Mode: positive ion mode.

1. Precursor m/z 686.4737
164.009[1000] C2H8NNaO4P+
120.967[865]
523.472[387]
545.456[326] C33H62NaO4+
643.434[323] C33H65NaO8P+
686.472[305] precursor
95.086[210] C7H11+
81.071[81] C6H9+
109.102[70] C8H13+
97.102[69] C7H13+
200.953[63]
83.086[63] C6H11+
278.895[46]
401.207[45] C18H35NaO6P+
85.102[45] C6H13+
123.117[37]
145.998[33]
-> C35H70NNaO8P+; most likely C35H70NO8P as [M+Na]+. No structure assigned. Likely class: Glycerophospholipids. (p = 0.95). Retention 10.1 min.

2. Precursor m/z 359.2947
359.295[1000] precursor
135.117[763] C10H15+
149.133[671] C11H17+
95.086[583] C7H11+
81.071[522] C6H9+
121.102[513] C9H13+
109.102[432] C8H13+
163.148[364] C12H19+
107.086[327] C8H11+
195.138[303] C12H19O2+
177.164[240] C13H21+
93.071[218] C7H9+
249.185[204] C16H25O2+
323.274[188] C24H35+
341.284[161] C24H37O+
181.123[154] C11H17O2+
123.117[153] C9H15+
209.154[145] C13H21O2+
-> Lithocholic acid, C24H40O3, [M+H-H2O]+, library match (level 2). SMILES CC12CCC(O)CC1CCC1C2CCC2(C)C(C(C)CCC(=O)O)CCC12 Isomers are not excluded. (Lipids and lipid-like molecules > Steroids and steroid derivatives). Retention 9.8 min.

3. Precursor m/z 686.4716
164.008[1000] C2H8NNaO4P+
120.966[938]
545.455[402] C33H62NaO4+
686.474[329] precursor
523.471[310] C31H64NaO4+
346.240[228]
643.428[189]
95.086[146] C7H11+
345.238[129]
81.071[92] C6H9+
97.102[67] C7H13+
83.086[56] C6H11+
109.102[56] C8H13+
626.464[42]
367.704[40]
526.832[40]
91.925[39]
532.057[36]
-> C35H70NNaO8P+; most likely C35H70NO8P as [M+Na]+. No structure assigned. Likely class: Glycerophospholipids. (p = 0.93). Retention 10.0 min.

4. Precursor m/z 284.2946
284.295[1000] precursor
266.285[208] C18H36N+
243.136[138]
95.086[68] C7H11+
109.102[50] C8H13+
81.071[43] C6H9+
97.102[30] C7H13+
83.086[23] C6H11+
261.201[10]
-> C18H38NO+; most likely C18H37NO as [M+H]+. No structure assigned. (p = 0.93). Retention 9.6 min.
Structure candidates for C18H37NO [M+H]+, most likely first: 1-aminooctadecan-2-one, CCCCCCCCCCCCCCCCC(=O)CN (0.06); 1-deoxy-3-dehydrosphinganine, CCCCCCCCCCCCCCCC(=O)C(C)N (0.04); something else (0.90)

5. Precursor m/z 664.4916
523.473[1000] C33H63O4+
95.086[220] C7H11+
81.071[167] C6H9+
109.102[109] C8H13+
83.086[94] C6H11+
123.117[71] C9H15+
97.102[70] C7H13+
85.102[59] C6H13+
111.117[58] C8H15+
268.263[53] C17H34NO+
299.258[45] C18H35O3+
137.133[40]
125.133[24]
151.148[19]
207.211[18]
225.222[14]
-> Level 3: PE 30:0 | C35H70NO8P | [M+H]+. Retention 10.0 min.

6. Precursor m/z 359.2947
359.295[1000] precursor
135.117[815] C10H15+
95.086[657] C7H11+
149.133[583] C11H17+
121.102[505] C9H13+
81.071[498] C6H9+
109.102[409] C8H13+
163.148[356] C12H19+
107.086[301] C8H11+
195.138[292] C12H19O2+
93.070[220] C7H9+
249.185[213] C16H25O2+
323.273[205] C24H35+
177.164[191] C13H21+
123.117[175] C9H15+
341.284[163] C24H37O+
189.164[153] C14H21+
177.128[141] C12H17O+
-> Lithocholic acid, C24H40O3, [M+H-H2O]+, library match (level 2). SMILES CC(CCC(=O)O)C1CCC2C3CCC4CC(O)CCC4(C)C3CCC12C Stereochemistry is not determined. Class: Lipids and lipid-like molecules / Steroids and steroid derivatives. Retention 9.7 min.

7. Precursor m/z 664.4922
523.473[1000] C33H63O4+
95.086[188] C7H11+
81.071[131] C6H9+
109.102[98] C8H13+
83.086[80] C6H11+
123.117[73] C9H15+
97.102[63] C7H13+
111.117[55] C8H15+
268.263[51] C17H34NO+
85.102[46] C6H13+
137.133[42] C10H17+
299.257[40]
125.133[19]
207.211[18]
151.149[14]
225.222[14]
-> phosphatidylethanolamine; PE 30:0; C35H70NO8P; [M+H]+. Only the total of carbons and double bonds is known. Retention 9.8 min.

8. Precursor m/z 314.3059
314.306[1000] precursor
284.295[356] C18H38NO+
296.295[294] C19H38NO+
268.301[90] C18H38N+
95.086[66] C7H11+
81.071[49] C6H9+
83.086[37] C6H11+
109.102[34] C8H13+
192.051[29]
85.102[28] C6H13+
86.061[27] C4H8NO+
97.102[27] C7H13+
87.086[19]
80.988[19]
-> Ion formula C19H40NO2+; adduct and structure open. (p = 1.00). Retention 9.7 min.
Structure candidates for C19H39NO2 [M+H]+, most likely first: 2-amino-1-hydroxynonadecan-3-one, CCCCCCCCCCCCCCCCC(=O)C(N)CO (0.21); something else (0.79)

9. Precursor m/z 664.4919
523.473[1000] C33H63O4+
95.086[183] C7H11+
81.071[151] C6H9+
109.102[125] C8H13+
83.086[91] C6H11+
123.117[83] C9H15+
97.102[70] C7H13+
111.117[63] C8H15+
268.264[63] C17H34NO+
85.102[55] C6H13+
299.258[39]
125.133[30]
137.133[25]
151.148[21]
225.222[15]
207.212[13]
-> [M+H]+ of PE 30:0, C35H70NO8P (rule-based lipid annotation). Retention 9.9 min.

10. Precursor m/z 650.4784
509.457[1000] C32H61O4+
95.086[167] C7H11+
81.071[132] C6H9+
109.102[120] C8H13+
123.117[73] C9H15+
111.117[61] C8H15+
83.086[59] C6H11+
97.102[58] C7H13+
85.102[57] C6H13+
211.206[44] C14H27O+
137.132[29]
285.242[22]
151.148[21]
268.264[21]
254.249[20]
582.367[18]
299.258[17]
509.520[17]
-> Level 3: PE 29:0 | C34H68NO8P | [M+H]+. Only the total of carbons and double bonds is known. Retention 10.0 min.

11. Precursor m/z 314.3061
314.306[1000] precursor
284.295[367] C18H38NO+
296.295[343] C19H38NO+
268.301[117] C18H38N+
95.086[75] C7H11+
109.102[54] C8H13+
81.071[48] C6H9+
278.285[46] C19H36N+
85.102[38] C6H13+
83.086[37] C6H11+
254.285[33] C17H36N+
266.286[25] C18H36N+
97.101[24] C7H13+
309.814[23]
135.117[20] C10H15+
93.070[18] C7H9+
123.117[17] C9H15+
299.147[16]
-> Ion formula C19H40NO2+; adduct and structure open. (p = 1.00). Retention 9.6 min.
Structure candidates for C19H39NO2 [M+H]+, most likely first: 2-amino-1-hydroxynonadecan-3-one, CCCCCCCCCCCCCCCCC(=O)C(N)CO (0.21); something else (0.79)

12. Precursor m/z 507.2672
507.268[1000] precursor
195.003[901] C3H9NaO6P+
313.274[700] C19H37O3+
176.993[516] C3H7NaO5P+
415.223[197] C19H37NaO6P+
489.257[109]
269.040[91]
95.086[89] C7H11+
85.102[80] C6H13+
165.091[58] C10H13O2+
353.266[52] C19H38NaO4+
81.071[49] C6H9+
166.094[48]
241.129[46]
83.086[41] C6H11+
433.234[40] C19H39NaO7P+
170.093[36]
109.102[35]
-> [M+Na]+ of LPG 16:0, C22H45O9P. (p = 0.93). Retention 9.6 min.

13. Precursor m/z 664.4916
523.473[1000] C33H63O4+
95.086[184] C7H11+
81.071[167] C6H9+
109.102[108] C8H13+
83.086[88] C6H11+
97.102[68] C7H13+
111.117[67] C8H15+
85.102[65] C6H13+
123.117[60] C9H15+
268.265[51] C17H34NO+
137.133[39]
299.259[33]
125.133[22]
151.148[19]
207.211[19]
225.221[16]
309.816[12]
-> Level 3: PE 30:0 | C35H70NO8P | [M+H]+. Retention 9.7 min.

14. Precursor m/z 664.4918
523.473[1000] C33H63O4+
95.086[180] C7H11+
81.071[160] C6H9+
109.102[110] C8H13+
123.117[88] C9H15+
83.086[84] C6H11+
268.264[71] C17H34NO+
97.102[64] C7H13+
85.102[49] C6H13+
137.133[48] C10H17+
111.117[43] C8H15+
299.258[32]
151.149[18]
225.222[15]
523.540[15]
125.133[15]
207.211[13]
421.346[13]
-> Lipid: PE 30:0 (C35H70NO8P, [M+H]+). Only the total of carbons and double bonds is known. Retention 9.5 min.

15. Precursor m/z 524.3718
184.074[1000] C5H15NO4P+
104.107[817] C5H14NO+
524.372[218] precursor
86.097[176] C5H12N+
125.000[79] C2H6O4P+
506.360[76] C26H53NO6P+
456.337[59]
95.086[40] C7H11+
165.092[39]
142.027[37]
327.291[36]
179.071[31]
81.071[24]
341.308[23]
109.102[22]
97.102[15]
189.189[14]
91.925[14]
-> Lipid: LPC 18:0 (C26H54NO7P, [M+H]+). Retention 10.0 min.

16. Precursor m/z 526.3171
341.305[1000] C21H41O3+
88.040[442]
155.011[300] C3H8O5P+
106.050[241] C3H8NO3+
465.235[152]
421.272[136] C21H42O6P+
184.074[100] C5H15NO4P+
142.027[99]
98.985[96] H4O4P+
354.301[94] C21H40NO3+
104.108[80] C5H14NO+
95.086[68] C7H11+
85.102[56]
81.071[51]
109.102[50] C8H13+
173.021[48] C3H10O6P+
185.077[48]
167.980[44]
-> Level 3: C24H48NO9P | [M+H]+ | LPS 18:0 or isomer. Belongs to lysophosphatidylserine. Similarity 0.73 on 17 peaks. Retention 9.8 min.

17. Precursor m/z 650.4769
509.457[1000] C32H61O4+
95.086[172] C7H11+
81.071[103] C6H9+
109.102[84] C8H13+
85.102[66] C6H13+
83.086[54] C6H11+
123.117[54] C9H15+
211.206[46] C14H27O+
268.263[44] C17H34NO+
97.102[43] C7H13+
111.117[39]
509.535[31]
137.133[30]
254.248[29]
285.241[18]
640.983[17]
299.259[16]
185.992[15]
-> phosphatidylethanolamine; PE 29:0; C34H68NO8P; [M+H]+. Sum composition; the individual chains are not resolved. Retention 9.9 min.

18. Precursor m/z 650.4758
509.457[1000] C32H61O4+
95.086[195] C7H11+
81.071[120] C6H9+
109.102[92] C8H13+
85.102[78] C6H13+
97.102[73] C7H13+
83.086[63] C6H11+
123.117[58] C9H15+
111.117[50] C8H15+
137.133[44] C10H17+
211.206[29]
268.264[24]
299.258[24]
509.379[23]
125.133[17]
254.249[14]
91.922[13]
156.015[13]
-> Lipid: PE 29:0 (C34H68NO8P, [M+H]+). Only the total of carbons and double bonds is known. Retention 10.0 min.

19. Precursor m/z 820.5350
560.502[1000] C34H67NNaO3+
820.533[679] precursor
283.019[649]
348.285[294]
334.272[160] C19H37NNaO2+
578.508[130]
203.052[90] C6H12NaO6+
538.516[84]
91.924[75]
415.508[49]
630.041[47]
95.086[44] C7H11+
305.269[43] C17H37O4+
127.066[40]
254.071[39]
237.223[38]
-> C40H80NNaO12P+; most likely C40H80NO12P as [M+Na]+. No structure assigned. Likely class: Sphingolipids. (p = 0.91). Retention 10.1 min.

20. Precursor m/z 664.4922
523.473[1000] C33H63O4+
95.086[210] C7H11+
81.071[153] C6H9+
109.102[112] C8H13+
83.086[91] C6H11+
97.102[78] C7H13+
123.117[73] C9H15+
85.102[67] C6H13+
111.117[60] C8H15+
268.264[50] C17H34NO+
137.133[44] C10H17+
299.258[42] C18H35O3+
151.148[24]
125.133[23]
225.222[20]
207.211[11]
-> [M+H]+ of PE 30:0, C35H70NO8P (rule-based lipid annotation). Only the total of carbons and double bonds is known. Retention 10.1 min.

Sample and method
Organism: Mus musculus
MS platform: Q Exactive
Preparation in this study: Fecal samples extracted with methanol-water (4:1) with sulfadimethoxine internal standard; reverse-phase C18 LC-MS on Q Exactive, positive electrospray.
This injection: time: day 75; treatment: iron-deficient diet; method: C18 reverse phase, positive ESI, Q Exactive; material: feces; health: healthy; extract: methanol-water (4:1)
Dataset: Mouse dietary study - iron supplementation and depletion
Keywords: Dietary study, iron, metals
